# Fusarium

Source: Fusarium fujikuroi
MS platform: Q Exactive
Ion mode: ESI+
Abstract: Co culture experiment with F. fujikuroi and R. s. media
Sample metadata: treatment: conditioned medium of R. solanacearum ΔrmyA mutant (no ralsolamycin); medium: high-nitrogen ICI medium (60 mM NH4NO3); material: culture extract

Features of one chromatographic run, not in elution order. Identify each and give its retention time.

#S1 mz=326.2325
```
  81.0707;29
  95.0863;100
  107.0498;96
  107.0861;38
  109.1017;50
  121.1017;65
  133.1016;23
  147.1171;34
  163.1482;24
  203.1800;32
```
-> Ion C18H32NO4+, likely [M+NH4]+ of C18H28O4; structure open. Confidence 0.94. tR 13.46 min.
Peak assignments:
81.0707: C6H9+
95.0863: C7H11+
107.0498: C7H7O+
107.0861: C8H11+
109.1017: C8H13+
121.1017: C9H13+
133.1016: C10H13+ loss of C8H19NO4
147.1171: C11H15+ loss of C7H17NO4
163.1482: C12H19+ loss of C6H13NO4
203.1800: C15H23+ loss of C3H9NO4

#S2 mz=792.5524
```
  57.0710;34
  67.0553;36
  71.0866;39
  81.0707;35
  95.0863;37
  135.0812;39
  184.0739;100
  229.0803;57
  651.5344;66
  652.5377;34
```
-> The ion is C45H79NO8P+. Class: Glycerophospholipids. Confidence 0.99. tR 13.87 min.
Peak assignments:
57.0710: C4H9+
67.0553: C5H7+
71.0866: C5H11+
81.0707: C6H9+
95.0863: C7H11+
135.0812: C9H11O+
184.0739: C5H15NO4P+

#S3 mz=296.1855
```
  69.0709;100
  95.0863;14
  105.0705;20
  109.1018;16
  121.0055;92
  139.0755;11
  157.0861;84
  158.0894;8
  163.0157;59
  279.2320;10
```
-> Ion C16H26NO4+, likely [M+NH4]+ of C16H22O4; structure open. Confidence 0.93. tR 13.47 min.
Peak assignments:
69.0709: C5H9+
95.0863: C7H11+
105.0705: C8H9+ loss of C8H17NO4
109.1018: C8H13+ loss of C8H13NO4
139.0755: C8H11O2+ loss of C8H15NO2
157.0861: C8H13O3+ loss of C8H13NO

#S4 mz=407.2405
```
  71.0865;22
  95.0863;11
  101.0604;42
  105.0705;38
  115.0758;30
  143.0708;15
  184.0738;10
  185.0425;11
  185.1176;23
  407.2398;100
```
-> Ion C21H36NaO6+, likely [M+Na]+ of C21H36O6; structure open. Confidence 0.94. tR 13.15 min.
Peak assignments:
71.0865: C5H11+
95.0863: C7H11+
101.0604: C5H9O2+
105.0705: C8H9+
115.0758: C6H11O2+
184.0738: C9H12O4+•
185.0425: C6H10NaO5+
185.1176: C10H17O3+
407.2398: precursor

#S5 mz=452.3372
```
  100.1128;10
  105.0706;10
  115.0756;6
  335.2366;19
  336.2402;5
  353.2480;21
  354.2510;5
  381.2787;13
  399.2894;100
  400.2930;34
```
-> Ion C26H46NO5+, likely [M+NH4]+ of C26H42O5; structure open. Class: Steroids and steroid derivatives. Confidence 0.98. tR 13.43 min.
Peak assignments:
105.0706: C8H9+
115.0756: C6H11O2+
335.2366: C24H31O+ loss of C2H15NO4
353.2480: C24H33O2+ loss of C2H13NO3
381.2787: C26H37O2+ loss of H9NO3
399.2894: C26H39O3+ loss of 2 H2O + NH3

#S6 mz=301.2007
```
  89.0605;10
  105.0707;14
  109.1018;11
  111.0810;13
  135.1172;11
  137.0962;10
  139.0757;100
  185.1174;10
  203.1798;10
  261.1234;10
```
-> The ion is C16H29O5+. Confidence 0.99. tR 13.50 min.
Peak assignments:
89.0605: C4H9O2+
105.0707: C8H9+ loss of C8H20O5
109.1018: C8H13+ loss of C8H16O5
111.0810: C7H11O+ loss of C9H18O4
135.1172: C10H15+ loss of C6H14O5
137.0962: C9H13O+ loss of C7H16O4
139.0757: C8H11O2+ loss of C8H18O3
185.1174: C10H17O3+ loss of C6H12O2
203.1798: C15H23+ loss of CH6O5

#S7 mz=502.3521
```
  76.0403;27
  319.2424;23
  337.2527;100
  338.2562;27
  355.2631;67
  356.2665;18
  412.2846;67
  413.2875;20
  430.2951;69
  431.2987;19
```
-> The ion is C30H48NO5+. Confidence 0.91. tR 13.89 min.
Peak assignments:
76.0403: C2H6NO2+
337.2527: C24H33O+ loss of C6H15NO4
355.2631: C24H35O2+ loss of C6H13NO3
412.2846: C26H38NO3+ loss of C4H10O2
430.2951: C26H40NO4+ loss of C4H8O

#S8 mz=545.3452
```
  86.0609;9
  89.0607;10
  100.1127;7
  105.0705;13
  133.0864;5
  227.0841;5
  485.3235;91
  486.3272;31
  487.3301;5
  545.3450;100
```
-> Ion C30H50NaO7+, likely [M+Na]+ of C30H50O7; structure open. Class: Steroids and steroid derivatives. Confidence 0.95. tR 13.51 min.
Peak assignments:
105.0705: C8H9+
485.3235: C28H46NaO5+ loss of C2H4O2
545.3450: precursor

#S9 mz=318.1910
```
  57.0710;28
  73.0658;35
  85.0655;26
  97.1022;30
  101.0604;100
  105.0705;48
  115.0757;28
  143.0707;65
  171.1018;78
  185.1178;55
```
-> Ion C15H28NO6+, likely [M+NH4]+ of C15H24O6; structure open. Confidence 0.91. tR 12.78 min.
Peak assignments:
57.0710: C4H9+
73.0658: C4H9O+
85.0655: C5H9O+
97.1022: C7H13+
101.0604: C5H9O2+
105.0705: C8H9+
115.0757: C6H11O2+
171.1018: C9H15O3+ loss of C6H13NO3
185.1178: C10H17O3+ loss of C5H11NO3

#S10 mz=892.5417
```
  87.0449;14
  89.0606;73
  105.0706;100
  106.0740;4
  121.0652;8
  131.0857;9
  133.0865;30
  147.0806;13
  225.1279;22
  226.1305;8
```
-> Ion C48H78NO14+, likely [M+NH4]+ of C48H74O14; structure open. Class: Benzene and substituted derivatives. Confidence 0.95. tR 13.52 min.
Peak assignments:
87.0449: C4H7O2+
105.0706: C8H9+
121.0652: C8H9O+
131.0857: C10H11+
147.0806: C10H11O+
225.1279: C16H17O+
Possible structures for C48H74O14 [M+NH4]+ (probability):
CC(c1ccccc1)c1ccc(OCCOCCOCCOCCOCCOCCOCCOCCOCCOCCOCCOCCOCCO)c(C(C)c2ccccc2)c1 (30%)
none of these (70%)

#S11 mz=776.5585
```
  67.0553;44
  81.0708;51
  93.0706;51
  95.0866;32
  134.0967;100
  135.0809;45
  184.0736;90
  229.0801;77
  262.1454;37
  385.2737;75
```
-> Tentative composition C45H79NO7P+. Confidence 0.81. tR 13.56 min.
Peak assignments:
67.0553: C5H7+
81.0708: C6H9+
93.0706: C7H9+
95.0866: C7H11+
134.0967: C9H12N+
135.0809: C9H11O+
184.0736: C5H15NO4P+
262.1454: C15H20NO3+

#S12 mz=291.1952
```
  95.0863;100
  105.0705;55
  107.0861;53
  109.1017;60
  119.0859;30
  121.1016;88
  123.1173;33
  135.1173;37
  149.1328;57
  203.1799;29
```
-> The ion is C18H27O3+. Confidence 0.99. tR 13.47 min.
Peak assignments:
95.0863: C7H11+ loss of C11H16O3
105.0705: C8H9+ loss of C10H18O3
107.0861: C8H11+ loss of C10H16O3
109.1017: C8H13+ loss of C10H14O3
119.0859: C9H11+ loss of C9H16O3
121.1016: C9H13+ loss of C9H14O3
123.1173: C9H15+ loss of C9H12O3
135.1173: C10H15+ loss of C8H12O3
149.1328: C11H17+ loss of C7H10O3
203.1799: C15H23+ loss of C3H4O3

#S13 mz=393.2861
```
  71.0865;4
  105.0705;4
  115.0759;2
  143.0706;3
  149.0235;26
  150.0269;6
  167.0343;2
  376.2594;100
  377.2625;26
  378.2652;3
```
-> Tentative composition C21H37N4O3+. Confidence 0.64. tR 13.07 min.
Peak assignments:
105.0705: C8H9+
149.0235: C8H5O3+
376.2594: C21H34N3O3+ loss of NH3
Possible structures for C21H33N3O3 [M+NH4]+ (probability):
CC(C)(C)C(=O)Nc1cc(NC(=O)C(C)(C)C)cc(NC(=O)C(C)(C)C)c1 (25%)
none of these (75%)

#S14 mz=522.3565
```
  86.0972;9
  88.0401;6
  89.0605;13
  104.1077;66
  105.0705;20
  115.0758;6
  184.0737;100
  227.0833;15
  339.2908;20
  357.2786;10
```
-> LPC 18:1, C26H52NO7P, [M+H]+; lysophosphatidylcholine by its class-specific fragments. tR 13.35 min.
Peak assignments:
86.0972: C5H12N+
88.0401: C3H6NO2+
104.1077: C5H14NO+
105.0705: C8H9+
115.0758: C6H11O2+
184.0737: C5H15NO4P+
227.0833: C11H16O3P+
339.2908: C21H39O3+ loss of C5H14NO4P
357.2786: C24H37O2+ loss of C2H16NO5P

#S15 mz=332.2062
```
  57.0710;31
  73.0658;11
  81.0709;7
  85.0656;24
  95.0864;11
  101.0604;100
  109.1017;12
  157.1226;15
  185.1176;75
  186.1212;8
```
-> Ion C16H30NO6+, likely [M+NH4]+ of C16H26O6; structure open. Confidence 0.98. tR 13.83 min.
Peak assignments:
57.0710: C4H9+
73.0658: C4H9O+
81.0709: C6H9+
85.0656: C5H9O+
95.0864: C7H11+
101.0604: C5H9O2+
109.1017: C8H13+
157.1226: C9H17O2+ loss of C7H13NO4
185.1176: C10H17O3+ loss of C6H13NO3

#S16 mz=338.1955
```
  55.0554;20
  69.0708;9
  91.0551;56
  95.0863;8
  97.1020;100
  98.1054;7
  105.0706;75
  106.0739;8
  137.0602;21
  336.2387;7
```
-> The ion is C18H28NO5+. Confidence 0.99. tR 13.00 min.
Peak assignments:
55.0554: C4H7+
69.0708: C5H9+
91.0551: C7H7+
95.0863: C7H11+
97.1020: C7H13+
105.0706: C8H9+
137.0602: C8H9O2+

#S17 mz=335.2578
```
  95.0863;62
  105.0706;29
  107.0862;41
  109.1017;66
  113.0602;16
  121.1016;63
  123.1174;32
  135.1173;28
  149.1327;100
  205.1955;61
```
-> The ion is C21H35O3+. Confidence 0.96. tR 13.66 min.
Peak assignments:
95.0863: C7H11+
105.0706: C8H9+
107.0862: C8H11+
109.1017: C8H13+
113.0602: C6H9O2+
121.1016: C9H13+
123.1174: C9H15+
135.1173: C10H15+
149.1327: C11H17+ loss of C10H18O3
205.1955: C15H25+ loss of C6H10O3

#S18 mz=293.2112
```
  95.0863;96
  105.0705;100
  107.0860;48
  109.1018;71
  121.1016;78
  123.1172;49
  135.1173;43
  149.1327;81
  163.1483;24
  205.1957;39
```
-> The ion is C18H29O3+. Confidence 1.00. tR 13.32 min.
Peak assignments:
95.0863: C7H11+ loss of C11H18O3
105.0705: C8H9+ loss of C10H20O3
107.0860: C8H11+ loss of C10H18O3
109.1018: C8H13+ loss of C10H16O3
121.1016: C9H13+ loss of C9H16O3
123.1172: C9H15+ loss of C9H14O3
135.1173: C10H15+ loss of C8H14O3
149.1327: C11H17+ loss of C7H12O3
163.1483: C12H19+ loss of C6H10O3
205.1957: C15H25+ loss of C3H4O3

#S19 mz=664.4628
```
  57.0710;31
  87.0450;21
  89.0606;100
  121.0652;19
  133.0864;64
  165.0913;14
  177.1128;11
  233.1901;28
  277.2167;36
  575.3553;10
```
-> Ion C34H66NO11+, likely [M+NH4]+ of C34H62O11; structure open. Confidence 0.95. tR 13.56 min.
Peak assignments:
57.0710: C4H9+
87.0450: C4H7O2+
89.0606: C4H9O2+
121.0652: C8H9O+
133.0864: C6H13O3+
165.0913: C10H13O2+
177.1128: C8H17O4+
233.1901: C16H25O+
277.2167: C18H29O2+
Possible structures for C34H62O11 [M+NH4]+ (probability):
Oxtoxynol-10, CC(C)(C)CC(C)(C)c1ccc(OCCOCCOCCOCCOCCOCCOCCOCCOCCOCCO)cc1 (48%)
CCCCCCCCc1ccc(OCCOCCOCCOCCOCCOCCOCCOCCOCCOCCO)cc1 (10%)
none of these (42%)

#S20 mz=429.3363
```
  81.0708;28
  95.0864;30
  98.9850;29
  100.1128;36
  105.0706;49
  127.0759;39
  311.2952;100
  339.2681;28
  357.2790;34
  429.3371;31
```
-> The ion is C28H45O3+. Class: Steroids and steroid derivatives. Confidence 0.91. tR 13.48 min.
Peak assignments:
81.0708: C6H9+
95.0864: C7H11+
105.0706: C8H9+
127.0759: C7H11O2+
311.2952: C20H39O2+ loss of C8H6O
339.2681: C24H35O+ loss of C4H10O2
357.2790: C24H37O2+ loss of C4H8O
429.3371: precursor

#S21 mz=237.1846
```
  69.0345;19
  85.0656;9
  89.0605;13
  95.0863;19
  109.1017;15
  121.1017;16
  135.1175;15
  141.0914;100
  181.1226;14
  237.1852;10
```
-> The ion is C15H25O2+. Confidence 1.00. tR 13.02 min.
Peak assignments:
69.0345: C4H5O+ loss of C11H20O
85.0656: C5H9O+ loss of C10H16O
95.0863: C7H11+ loss of C8H14O2
109.1017: C8H13+ loss of C7H12O2
121.1017: C9H13+ loss of C6H12O2
135.1175: C10H15+ loss of C5H10O2
141.0914: C8H13O2+ loss of C7H12
181.1226: C11H17O2+ loss of C4H8
237.1852: precursor

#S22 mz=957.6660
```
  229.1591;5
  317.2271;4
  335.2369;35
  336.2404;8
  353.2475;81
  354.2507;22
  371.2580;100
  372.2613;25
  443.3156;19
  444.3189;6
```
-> The ion is C56H93O12+. Class: Steroids and steroid derivatives. Confidence 0.99. tR 12.94 min.
Peak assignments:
229.1591: C16H21O+
317.2271: C24H29+
335.2369: C24H31O+
353.2475: C24H33O2+
371.2580: C24H35O3+
443.3156: C28H43O4+

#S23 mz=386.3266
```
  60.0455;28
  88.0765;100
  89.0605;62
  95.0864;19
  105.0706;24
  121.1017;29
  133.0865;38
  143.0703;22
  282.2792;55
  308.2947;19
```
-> The ion is C22H44NO4+. Confidence 0.94. tR 13.09 min.
Peak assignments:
60.0455: C2H6NO+
88.0765: C4H10NO+
95.0864: C7H11+
105.0706: C8H9+
121.1017: C9H13+
282.2792: C18H36NO+ loss of C4H8O3
308.2947: C20H38NO+ loss of C2H6O3

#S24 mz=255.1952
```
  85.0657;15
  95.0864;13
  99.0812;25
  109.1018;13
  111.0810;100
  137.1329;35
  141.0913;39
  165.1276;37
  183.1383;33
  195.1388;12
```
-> Ion C15H27O3+, likely [M+H]+ of C15H26O3; structure open. Confidence 0.94. tR 13.03 min.
Peak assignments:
85.0657: C5H9O+ loss of C10H18O2
95.0864: C7H11+ loss of C8H16O3
99.0812: C6H11O+ loss of C9H16O2
109.1018: C8H13+ loss of C7H14O3
111.0810: C7H11O+ loss of C8H16O2
137.1329: C10H17+ loss of C5H10O3
141.0913: C8H13O2+ loss of C7H14O
165.1276: C11H17O+ loss of C4H10O2
183.1383: C11H19O2+ loss of C4H8O
195.1388: C12H19O2+ loss of C3H8O

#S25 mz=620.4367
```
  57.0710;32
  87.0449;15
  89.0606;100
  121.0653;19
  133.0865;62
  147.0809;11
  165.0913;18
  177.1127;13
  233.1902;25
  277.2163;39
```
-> The ion is C32H62NO10+. Confidence 1.00. tR 13.67 min.
Peak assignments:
57.0710: C4H9+
87.0449: C4H7O2+
89.0606: C4H9O2+
121.0653: C8H9O+
133.0865: C6H13O3+
147.0809: C10H11O+
165.0913: C10H13O2+
177.1127: C8H17O4+
233.1902: C16H25O+
277.2163: C18H29O2+

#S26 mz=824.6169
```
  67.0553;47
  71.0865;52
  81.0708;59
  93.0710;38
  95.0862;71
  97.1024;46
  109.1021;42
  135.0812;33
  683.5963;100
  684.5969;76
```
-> Level 3: PE 42:4 | C47H86NO8P | [M+H]+. tR 13.09 min.
Peak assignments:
67.0553: C5H7+
71.0865: C5H11+
81.0708: C6H9+
93.0710: C7H9+
95.0862: C7H11+
97.1024: C7H13+
109.1021: C8H13+
135.0812: C9H11O+
683.5963: C45H79O4+ loss of C2H8NO4P
684.5969: C44H78NO4+ loss of C3H9O4P

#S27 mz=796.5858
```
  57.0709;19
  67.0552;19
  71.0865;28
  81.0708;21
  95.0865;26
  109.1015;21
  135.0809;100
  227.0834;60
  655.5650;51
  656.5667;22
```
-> phosphatidylethanolamine; PE 40:4; C45H82NO8P; [M+H]+. tR 12.91 min.
Peak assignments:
57.0709: C4H9+
67.0552: C5H7+
71.0865: C5H11+
81.0708: C6H9+
95.0865: C7H11+
109.1015: C8H13+
135.0809: C9H11O+
227.0834: C11H16O3P+
655.5650: C43H75O4+ loss of C2H8NO4P

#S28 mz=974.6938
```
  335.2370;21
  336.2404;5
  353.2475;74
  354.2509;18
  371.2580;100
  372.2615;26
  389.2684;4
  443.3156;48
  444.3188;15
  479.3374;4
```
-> Ion C56H96NO12+, likely [2M+NH4]+ of C28H46O6; structure open. Another ion of the same compound would help confirm this. Confidence 0.90. tR 12.93 min.
Peak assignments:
335.2370: C24H31O+
353.2475: C24H33O2+
371.2580: C24H35O3+
389.2684: C24H37O4+
443.3156: C28H43O4+

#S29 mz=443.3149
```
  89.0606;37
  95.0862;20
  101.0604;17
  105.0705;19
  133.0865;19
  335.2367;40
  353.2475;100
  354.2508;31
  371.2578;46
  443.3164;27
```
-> The ion is C28H43O4+. Confidence 0.94. tR 13.88 min.
Peak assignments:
95.0862: C7H11+
101.0604: C5H9O2+
105.0705: C8H9+
353.2475: C24H33O2+ loss of C4H10O2
371.2578: C24H35O3+ loss of C4H8O
443.3164: precursor

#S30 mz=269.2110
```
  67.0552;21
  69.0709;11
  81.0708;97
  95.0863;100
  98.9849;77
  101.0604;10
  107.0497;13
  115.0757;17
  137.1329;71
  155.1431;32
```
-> The ion is C16H29O3+. Confidence 0.99. tR 13.44 min.
Peak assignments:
67.0552: C5H7+
69.0709: C5H9+
81.0708: C6H9+ loss of C10H20O3
95.0863: C7H11+ loss of C9H18O3
101.0604: C5H9O2+ loss of C11H20O
107.0497: C7H7O+ loss of C9H22O2
115.0757: C6H11O2+ loss of C10H18O
137.1329: C10H17+ loss of C6H12O3
155.1431: C10H19O+ loss of C6H10O2

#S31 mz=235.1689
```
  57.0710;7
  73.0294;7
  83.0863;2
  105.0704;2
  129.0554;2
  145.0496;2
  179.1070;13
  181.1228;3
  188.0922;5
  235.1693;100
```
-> Ion C15H23O2+, likely [M+H]+ of C15H22O2; structure open. Confidence 1.00. tR 13.84 min.
Peak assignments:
57.0710: C4H9+ loss of C11H14O2
73.0294: C3H5O2+ loss of C12H18
83.0863: C6H11+ loss of C9H12O2
105.0704: C8H9+ loss of C7H14O2
179.1070: C11H15O2+ loss of C4H8
181.1228: C11H17O2+ loss of C4H6
235.1693: precursor
Possible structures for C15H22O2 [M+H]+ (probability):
3,5-Ditert-butyl-4-hydroxybenzaldehyde, CC(C)(C)c1cc(C=O)cc(C(C)(C)C)c1O (45%)
3,5-Di-tert-butylsalicylaldehyde, CC(C)(C)c1cc(C=O)c(O)c(C(C)(C)C)c1 (3%)
none of these (52%)
